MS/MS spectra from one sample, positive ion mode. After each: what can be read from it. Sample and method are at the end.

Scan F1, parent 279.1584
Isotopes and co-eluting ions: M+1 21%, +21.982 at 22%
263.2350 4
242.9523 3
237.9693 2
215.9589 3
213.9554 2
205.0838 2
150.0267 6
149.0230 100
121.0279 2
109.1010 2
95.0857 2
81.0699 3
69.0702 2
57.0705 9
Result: C16H22O4, seen as [M+H]+. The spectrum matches Dibutyl phthalate, CCCCOC(=O)c1ccccc1C(=O)OCCCC (MSI level 2). The isomer Diisobutyl phthalate (CC(C)COC(=O)c1ccccc1C(=O)OCC(C)C) fits about as well. RT = 4.4 min CE 40.
Peak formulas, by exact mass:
- 57.0705 C4H9+
- 69.0702 C5H9+
- 81.0699 C6H9+
- 95.0857 C7H11+
- 109.1010 C8H13+
- 121.0279 C7H5O2+
- 149.0230 C8H5O3+

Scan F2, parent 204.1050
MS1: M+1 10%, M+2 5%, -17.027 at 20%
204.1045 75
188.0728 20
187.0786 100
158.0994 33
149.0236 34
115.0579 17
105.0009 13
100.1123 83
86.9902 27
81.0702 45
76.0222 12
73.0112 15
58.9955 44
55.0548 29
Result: Ion C9H18NO2S+, likely [M+H]+ of C9H17NO2S; structure open. (p = 0.97). RT = 4.8 min CE 40.
Peak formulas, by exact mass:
- 55.0548 C4H7+
- 58.9955 C2H3S+
- 73.0112 C3H5S+
- 76.0222 C2H6NS+
- 81.0702 C6H9+
- 86.9902 C3H3OS+
- 100.1123 C6H14N+
- 105.0009 C3H5O2S+
- 115.0579 C6H11S+
- 158.0994 C8H16NS+
- 187.0786 C9H15O2S+
- 204.1045 precursor
Chance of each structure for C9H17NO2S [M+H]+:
- 2-pentyl-1,3-thiazolidine-4-carboxylic acid, CCCCCC1NC(C(=O)O)CS1 (27%)
- 2-pentan-2-yl-1,3-thiazolidine-4-carboxylic acid, CCCC(C)C1NC(C(=O)O)CS1 (12%)
- CC(C)CCC1NC(C(=O)O)CS1 (in silico) (4%)
- CCC(C)CC1NC(C(=O)O)CS1 (in silico) (3%)
- something else (54%)

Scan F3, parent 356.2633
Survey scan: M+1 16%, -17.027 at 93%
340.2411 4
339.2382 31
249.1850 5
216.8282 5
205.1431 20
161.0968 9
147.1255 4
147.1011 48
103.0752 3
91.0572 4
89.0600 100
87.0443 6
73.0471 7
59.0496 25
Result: Ion C16H38NO7+, likely [M+NH4]+ of C16H34O7; structure open. (p = 0.93). RT = 4.8 min CE 40.
Peak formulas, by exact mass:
- 59.0496 C3H7O+
- 87.0443 C4H7O2+
- 89.0600 C4H9O2+
- 147.1011 C7H15O3+
- 161.0968 C11H13O+
- 339.2382 C16H35O7+
Chance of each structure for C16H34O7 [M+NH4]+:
- CC(O)COC(C)COC(C)COC(C)COCCOCCO (11%)
- CC(CO)OCC(C)OCC(C)OCC(C)OCCOCCO (in silico) (4%)
- something else (85%)

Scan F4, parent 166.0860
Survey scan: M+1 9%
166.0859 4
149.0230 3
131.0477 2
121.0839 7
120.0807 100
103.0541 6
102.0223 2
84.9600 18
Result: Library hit: Phenylalanine; C9H11NO2; [M+H]+; NC(Cc1ccccc1)C(=O)O. RT = 4.8 min CE 40.
Peak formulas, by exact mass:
- 103.0541 C8H7+
- 120.0807 C8H10N+
- 166.0859 precursor

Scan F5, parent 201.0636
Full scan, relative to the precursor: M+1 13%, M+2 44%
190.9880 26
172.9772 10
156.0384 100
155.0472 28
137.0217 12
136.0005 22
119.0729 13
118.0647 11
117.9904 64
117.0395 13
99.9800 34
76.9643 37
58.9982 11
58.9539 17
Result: Unknown. RT = 5.2 min CE 40.

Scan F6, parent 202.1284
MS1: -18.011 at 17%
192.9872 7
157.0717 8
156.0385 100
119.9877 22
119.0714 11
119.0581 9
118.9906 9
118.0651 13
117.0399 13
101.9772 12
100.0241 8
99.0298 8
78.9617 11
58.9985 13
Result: Unassigned. RT = 5.2 min CE 40.

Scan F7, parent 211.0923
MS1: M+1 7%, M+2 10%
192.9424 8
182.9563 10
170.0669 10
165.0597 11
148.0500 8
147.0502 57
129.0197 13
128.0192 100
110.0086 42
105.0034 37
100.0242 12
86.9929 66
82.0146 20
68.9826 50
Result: Unknown. RT = 5.2 min CE 40.

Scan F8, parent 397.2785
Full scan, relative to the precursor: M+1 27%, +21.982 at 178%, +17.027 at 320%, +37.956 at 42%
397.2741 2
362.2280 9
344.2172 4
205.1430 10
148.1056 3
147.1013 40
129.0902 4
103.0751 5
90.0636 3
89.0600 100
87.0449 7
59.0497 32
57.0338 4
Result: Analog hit: PPG (7) | CC(O)COC(C)COC(C)COC(C)COC(C)COC(C)COC(C)CO | [M+H]+ | delta -28.0313 | -C2H4. That gives C19H40O8 ([M+H]+). The formula is firmer than the structure. RT = 5.4 min CE 40.
Peak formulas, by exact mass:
- 57.0338 C3H5O+
- 59.0497 C3H7O+
- 89.0600 C4H9O2+
- 129.0902 C7H13O2+
- 147.1013 C7H15O3+
- 205.1430 C10H21O4+

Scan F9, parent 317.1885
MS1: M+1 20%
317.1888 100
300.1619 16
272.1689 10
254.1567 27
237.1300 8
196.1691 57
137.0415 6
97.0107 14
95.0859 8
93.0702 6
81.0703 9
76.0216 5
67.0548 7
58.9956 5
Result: Ion formula probably C15H29N2O3S+. (p = 0.88). RT = 5.5 min CE 40.
Peak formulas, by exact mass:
- 58.9956 C2H3S+
- 67.0548 C5H7+
- 76.0216 C2H6NS+
- 81.0703 C6H9+
- 93.0702 C7H9+
- 95.0859 C7H11+
- 97.0107 C5H5S+
- 137.0415 C8H9S+
- 196.1691 C12H22NO+
- 237.1300 C14H21OS+
- 254.1567 C14H24NOS+
- 272.1689 C14H26NO2S+
- 300.1619 C15H26NO3S+
- 317.1888 precursor

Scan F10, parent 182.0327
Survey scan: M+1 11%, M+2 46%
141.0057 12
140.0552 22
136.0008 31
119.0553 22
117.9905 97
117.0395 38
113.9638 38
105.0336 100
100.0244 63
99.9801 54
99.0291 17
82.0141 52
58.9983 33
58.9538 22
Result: No annotation. RT = 5.7 min CE 40.

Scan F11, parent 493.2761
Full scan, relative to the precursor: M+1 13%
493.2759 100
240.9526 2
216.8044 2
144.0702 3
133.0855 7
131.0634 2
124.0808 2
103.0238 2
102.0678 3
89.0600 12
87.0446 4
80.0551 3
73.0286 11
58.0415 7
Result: Ion C22H46KO9+, likely [M+K]+ of C22H46O9; structure open. Another ion of the same compound would help confirm this. (p = 0.92). RT = 5.8 min CE 40.
Peak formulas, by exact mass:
- 73.0286 C3H5O2+
- 87.0446 C4H7O2+
- 89.0600 C4H9O2+
- 133.0855 C6H13O3+
- 493.2759 precursor

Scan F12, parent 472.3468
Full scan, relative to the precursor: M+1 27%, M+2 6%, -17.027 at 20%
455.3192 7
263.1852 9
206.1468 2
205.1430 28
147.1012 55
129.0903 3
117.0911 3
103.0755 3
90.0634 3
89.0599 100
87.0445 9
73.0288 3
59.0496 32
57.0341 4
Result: Ion C22H50NO9+, likely [M+NH4]+ of C22H46O9; structure open. Class: Organooxygen compounds. (p = 0.99). RT = 5.8 min CE 40.
Peak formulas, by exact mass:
- 57.0341 C3H5O+
- 59.0496 C3H7O+
- 87.0445 C4H7O2+
- 89.0599 C4H9O2+
- 147.1012 C7H15O3+
- 205.1430 C10H21O4+

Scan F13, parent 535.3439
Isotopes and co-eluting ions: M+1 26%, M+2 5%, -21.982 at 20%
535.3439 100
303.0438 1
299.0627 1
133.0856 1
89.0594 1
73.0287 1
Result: Ion C25H52NaO10+, likely [M+Na]+ of C25H52O10; structure open. Another ion of the same compound would help confirm this. (p = 0.90). RT = 5.9 min CE 40.
Peak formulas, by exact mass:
- 73.0287 C3H5O2+
- 89.0594 C4H9O2+
- 133.0856 C6H13O3+
- 535.3439 precursor

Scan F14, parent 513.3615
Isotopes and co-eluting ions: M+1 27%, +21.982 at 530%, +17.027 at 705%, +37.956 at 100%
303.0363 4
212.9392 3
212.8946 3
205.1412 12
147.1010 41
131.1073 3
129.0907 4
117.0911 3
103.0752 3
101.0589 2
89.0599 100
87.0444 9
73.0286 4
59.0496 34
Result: Composition C25H53O10+; not identified further. (p = 0.98). RT = 5.9 min CE 40.
Peak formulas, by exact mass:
- 59.0496 C3H7O+
- 87.0444 C4H7O2+
- 89.0599 C4H9O2+
- 147.1010 C7H15O3+

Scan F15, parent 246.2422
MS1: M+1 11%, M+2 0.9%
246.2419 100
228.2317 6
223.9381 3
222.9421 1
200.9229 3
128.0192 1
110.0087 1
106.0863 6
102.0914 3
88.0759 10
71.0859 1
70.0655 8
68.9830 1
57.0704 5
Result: Composition C14H32NO2+; not identified further. (p = 1.00). RT = 5.9 min CE 40.
Peak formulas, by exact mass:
- 57.0704 C4H9+
- 71.0859 C5H11+
- 228.2317 C14H30NO+
- 246.2419 precursor

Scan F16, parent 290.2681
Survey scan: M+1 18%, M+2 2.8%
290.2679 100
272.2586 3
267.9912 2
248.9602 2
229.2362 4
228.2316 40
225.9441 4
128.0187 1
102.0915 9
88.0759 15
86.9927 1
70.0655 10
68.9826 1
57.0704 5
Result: Composition C16H36NO3+; not identified further. (p = 0.99). RT = 5.9 min CE 40.
Peak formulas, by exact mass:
- 57.0704 C4H9+
- 70.0655 C4H8N+
- 88.0759 C4H10NO+
- 102.0915 C5H12NO+
- 228.2316 C14H30NO+
- 272.2586 C16H34NO2+
- 290.2679 precursor

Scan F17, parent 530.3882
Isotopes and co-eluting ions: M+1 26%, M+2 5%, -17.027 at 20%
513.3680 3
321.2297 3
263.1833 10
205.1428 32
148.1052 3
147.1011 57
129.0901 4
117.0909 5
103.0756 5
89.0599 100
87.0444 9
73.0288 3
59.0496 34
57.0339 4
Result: Ion C25H56NO10+, likely [M+NH4]+ of C25H52O10; structure open. (p = 0.97). RT = 6.0 min CE 40.
Peak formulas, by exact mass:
- 57.0339 C3H5O+
- 59.0496 C3H7O+
- 87.0444 C4H7O2+
- 89.0599 C4H9O2+
- 103.0756 C5H11O2+
- 117.0909 C6H13O2+
- 147.1011 C7H15O3+
- 205.1428 C10H21O4+
Chance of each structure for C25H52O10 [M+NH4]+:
- CC(CO)OCC(C)OCC(C)OCC(C)OCC(C)OCC(C)OCC(C)OCCOCCO (in silico) (8%)
- COCC(O)COC(C)COC(C)COC(C)COC(C)COC(C)COC(C)COC(C)CO (3%)
- something else (89%)

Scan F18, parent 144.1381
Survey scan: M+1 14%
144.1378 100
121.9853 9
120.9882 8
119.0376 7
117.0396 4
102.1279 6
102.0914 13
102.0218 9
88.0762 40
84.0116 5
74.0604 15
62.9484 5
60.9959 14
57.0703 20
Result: Ion C8H18NO+, likely [M+H]+ of C8H17NO; structure open. (p = 0.99). RT = 6.0 min CE 40.
Peak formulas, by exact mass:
- 57.0703 C4H9+
- 74.0604 C3H8NO+
- 88.0762 C4H10NO+
- 102.0914 C5H12NO+
- 102.1279 C6H16N+
- 144.1378 precursor
Chance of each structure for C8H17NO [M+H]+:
- Octanamide, CCCCCCCC(N)=O (45%)
- something else (55%)

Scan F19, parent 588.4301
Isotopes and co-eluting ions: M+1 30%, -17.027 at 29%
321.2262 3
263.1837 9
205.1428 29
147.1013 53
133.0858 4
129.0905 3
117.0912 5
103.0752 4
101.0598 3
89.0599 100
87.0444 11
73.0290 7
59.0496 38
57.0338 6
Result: Ion C28H62NO11+, likely [M+NH4]+ of C28H58O11; structure open. (p = 0.92). RT = 6.0 min CE 40.
Peak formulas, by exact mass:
- 57.0338 C3H5O+
- 59.0496 C3H7O+
- 73.0290 C3H5O2+
- 87.0444 C4H7O2+
- 89.0599 C4H9O2+
- 117.0912 C6H13O2+
- 147.1013 C7H15O3+
- 205.1428 C10H21O4+
Chance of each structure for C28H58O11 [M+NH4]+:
- CC(CO)OCC(C)OCC(C)OCC(C)OCC(C)OCC(C)OCC(C)OCC(C)OCCOCCO (in silico) (19%)
- CC(O)COC(C)COC(C)COC(C)COC(C)COC(C)COC(C)COC(C)COCCOCCO (in silico) (3%)
- something else (78%)

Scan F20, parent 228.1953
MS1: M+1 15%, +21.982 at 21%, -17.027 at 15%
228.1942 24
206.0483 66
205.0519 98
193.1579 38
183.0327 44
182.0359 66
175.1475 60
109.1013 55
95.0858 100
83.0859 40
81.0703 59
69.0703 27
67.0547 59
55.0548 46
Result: Composition C13H26NO2+; not identified further. (p = 0.99). RT = 6.0 min CE 40.
Peak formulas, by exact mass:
- 55.0548 C4H7+
- 67.0547 C5H7+
- 69.0703 C5H9+
- 81.0703 C6H9+
- 83.0859 C6H11+
- 95.0858 C7H11+
- 109.1013 C8H13+
- 175.1475 C13H19+
- 193.1579 C13H21O+
- 228.1942 precursor

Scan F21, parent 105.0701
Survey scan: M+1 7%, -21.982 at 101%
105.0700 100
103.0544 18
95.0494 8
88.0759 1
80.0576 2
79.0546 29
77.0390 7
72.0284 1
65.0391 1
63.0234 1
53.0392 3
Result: Composition C8H9+; not identified further. (p = 1.00). RT = 6.0 min CE 40.
Peak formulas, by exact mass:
- 53.0392 C4H5+
- 77.0390 C6H5+
- 79.0546 C6H7+
- 105.0700 precursor

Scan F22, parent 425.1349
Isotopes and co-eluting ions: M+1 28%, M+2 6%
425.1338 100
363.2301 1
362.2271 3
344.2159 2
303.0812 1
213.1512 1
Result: Unassigned. RT = 6.0 min CE 40.

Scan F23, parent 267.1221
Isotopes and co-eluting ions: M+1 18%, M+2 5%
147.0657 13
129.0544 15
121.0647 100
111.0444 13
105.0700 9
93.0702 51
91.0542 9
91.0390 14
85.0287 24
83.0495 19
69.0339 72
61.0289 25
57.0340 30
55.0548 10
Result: Composition C14H19O5+; not identified further. (p = 1.00). RT = 6.0 min CE 40.
Peak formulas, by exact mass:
- 55.0548 C4H7+
- 57.0340 C3H5O+
- 61.0289 C2H5O2+
- 69.0339 C4H5O+
- 83.0495 C5H7O+
- 85.0287 C4H5O2+
- 91.0390 C3H7O3+
- 91.0542 C7H7+
- 93.0702 C7H9+
- 105.0700 C8H9+
- 111.0444 C6H7O2+
- 121.0647 C8H9O+
- 129.0544 C6H9O3+
- 147.0657 C6H11O4+
Chance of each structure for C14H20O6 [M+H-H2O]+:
- Cc1ccc(C2OC(CO)C(O)C(C(O)CO)O2)cc1 (6%)
- Cc1ccc(C2OCC(O)C(C(O)C(O)CO)O2)cc1 (6%)
- something else (88%)

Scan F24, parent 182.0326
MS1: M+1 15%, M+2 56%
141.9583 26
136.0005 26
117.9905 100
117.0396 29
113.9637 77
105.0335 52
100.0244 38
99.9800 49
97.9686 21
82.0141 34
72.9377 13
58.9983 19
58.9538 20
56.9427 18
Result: Unassigned. RT = 6.0 min CE 40.

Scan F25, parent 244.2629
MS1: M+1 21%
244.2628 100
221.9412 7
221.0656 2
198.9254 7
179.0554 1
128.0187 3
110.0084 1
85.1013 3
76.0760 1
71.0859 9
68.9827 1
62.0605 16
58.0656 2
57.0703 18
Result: Ion C15H34NO+, likely [M+H]+ of C15H33NO; structure open. (p = 0.90). RT = 6.1 min CE 40.
Peak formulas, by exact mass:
- 57.0703 C4H9+
- 58.0656 C3H8N+
- 62.0605 C2H8NO+
- 71.0859 C5H11+
- 76.0760 C3H10NO+
- 85.1013 C6H13+
- 244.2628 precursor
Chance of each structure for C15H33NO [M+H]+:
- 2-(tridecan-2-ylamino)ethanol, CCCCCCCCCCCC(C)NCCO (14%)
- something else (86%)

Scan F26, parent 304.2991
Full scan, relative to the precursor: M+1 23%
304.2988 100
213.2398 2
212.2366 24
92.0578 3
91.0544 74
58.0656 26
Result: Benzododecinium, CCCCCCCCCCCC[N+](C)(C)Cc1ccccc1 or a close isomer (C21H38N, [M]+). (p = 0.96). RT = 6.1 min CE 40.
Peak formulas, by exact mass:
- 58.0656 C3H8N+
- 91.0544 C7H7+
- 212.2366 C14H30N+
- 304.2988 precursor
Chance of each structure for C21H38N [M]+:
- Benzododecinium, CCCCCCCCCCCC[N+](C)(C)Cc1ccccc1 (48%)
- something else (52%)

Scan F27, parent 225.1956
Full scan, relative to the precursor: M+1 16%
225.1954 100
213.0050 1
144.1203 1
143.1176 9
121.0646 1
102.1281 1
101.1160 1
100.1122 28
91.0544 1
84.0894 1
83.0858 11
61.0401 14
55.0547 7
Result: Level 2: Dicyclohexylurea | C13H24N2O | [M+H]+ | O=C(NC1CCCCC1)NC1CCCCC1. RT = 6.1 min CE 40.
Peak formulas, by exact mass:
- 55.0547 C4H7+
- 83.0858 C6H11+
- 100.1122 C6H14N+
- 143.1176 C7H15N2O+
- 225.1954 precursor

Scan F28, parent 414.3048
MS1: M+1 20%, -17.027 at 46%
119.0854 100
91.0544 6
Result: Composition C19H44NO8+; not identified further. Another ion of the same compound would help confirm this. (p = 0.91). RT = 6.1 min CE 40.
Peak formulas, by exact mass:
- 91.0544 C7H7+
- 119.0854 C9H11+

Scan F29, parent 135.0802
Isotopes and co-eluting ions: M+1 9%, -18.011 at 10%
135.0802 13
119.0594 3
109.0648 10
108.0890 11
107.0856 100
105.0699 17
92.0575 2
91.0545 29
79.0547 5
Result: Composition C9H11O+; not identified further. Class: Benzene and substituted derivatives. May be an in-source fragment. (p = 1.00). RT = 6.1 min CE 40.
Peak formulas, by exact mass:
- 79.0547 C6H7+
- 91.0545 C7H7+
- 105.0699 C8H9+
- 107.0856 C8H11+
- 109.0648 C7H9O+
- 135.0802 precursor

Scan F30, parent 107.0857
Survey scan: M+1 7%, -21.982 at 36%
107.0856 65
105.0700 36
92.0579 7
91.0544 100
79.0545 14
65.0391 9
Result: Composition C8H11+; not identified further. (p = 1.00). RT = 6.1 min CE 40.
Peak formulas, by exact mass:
- 65.0391 C5H5+
- 79.0545 C6H7+
- 91.0544 C7H7+
- 107.0856 precursor
Chance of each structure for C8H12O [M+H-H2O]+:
- 2,5-dimethylcyclohexa-2,4-dien-1-ol, CC1=CC=C(C)C(O)C1 (7%)
- 1,5-dimethylcyclohexa-2,4-dien-1-ol, CC1=CC=CC(C)(O)C1 (6%)
- 1,4-dimethylcyclohexa-2,4-dien-1-ol, CC1=CCC(C)(O)C=C1 (5%)
- something else (82%)

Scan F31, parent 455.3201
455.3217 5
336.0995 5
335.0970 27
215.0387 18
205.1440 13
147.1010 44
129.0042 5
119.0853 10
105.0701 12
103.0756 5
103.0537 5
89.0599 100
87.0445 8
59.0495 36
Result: Ion C22H47O9+, likely [M+H]+ of C22H46O9; structure open. (p = 0.94). RT = 6.1 min CE 40.
Peak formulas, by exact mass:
- 59.0495 C3H7O+
- 87.0445 C4H7O2+
- 89.0599 C4H9O2+
- 103.0537 C8H7+
- 103.0756 C5H11O2+
- 105.0701 C8H9+
- 119.0853 C9H11+
- 147.1010 C7H15O3+
- 205.1440 C10H21O4+
- 455.3217 precursor

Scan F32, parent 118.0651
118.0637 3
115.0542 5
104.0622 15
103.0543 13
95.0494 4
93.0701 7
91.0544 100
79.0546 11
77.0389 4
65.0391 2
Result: Composition C8H8N+; not identified further. (p = 0.99). RT = 6.1 min CE 40.
Peak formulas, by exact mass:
- 77.0389 C6H5+
- 79.0546 C6H7+
- 91.0544 C7H7+

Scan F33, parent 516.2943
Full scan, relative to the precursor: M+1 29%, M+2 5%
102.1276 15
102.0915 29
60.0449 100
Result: Precursor ion composition C29H42NO7+; no structure assigned. RT = 6.1 min CE 40.
Peak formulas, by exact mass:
- 60.0449 C2H6NO+
- 102.0915 C5H12NO+
- 102.1276 C6H16N+

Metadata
Organism: Homo sapiens
MS platform: Thermo Orbitrap Exploris 120
Preparation in this study: 10 uL whole blood extracted with 90 uL cold 5:3:2 methanol:acetonitrile:water, vortexed, centrifuged; positive mode dried and resuspended in 0.1% formic acid. C18 reversed phase LC, Orbitrap full MS 65-975 m/z, 120,000 resolution.
Method: positive ion mode, C18
Material: whole blood
Run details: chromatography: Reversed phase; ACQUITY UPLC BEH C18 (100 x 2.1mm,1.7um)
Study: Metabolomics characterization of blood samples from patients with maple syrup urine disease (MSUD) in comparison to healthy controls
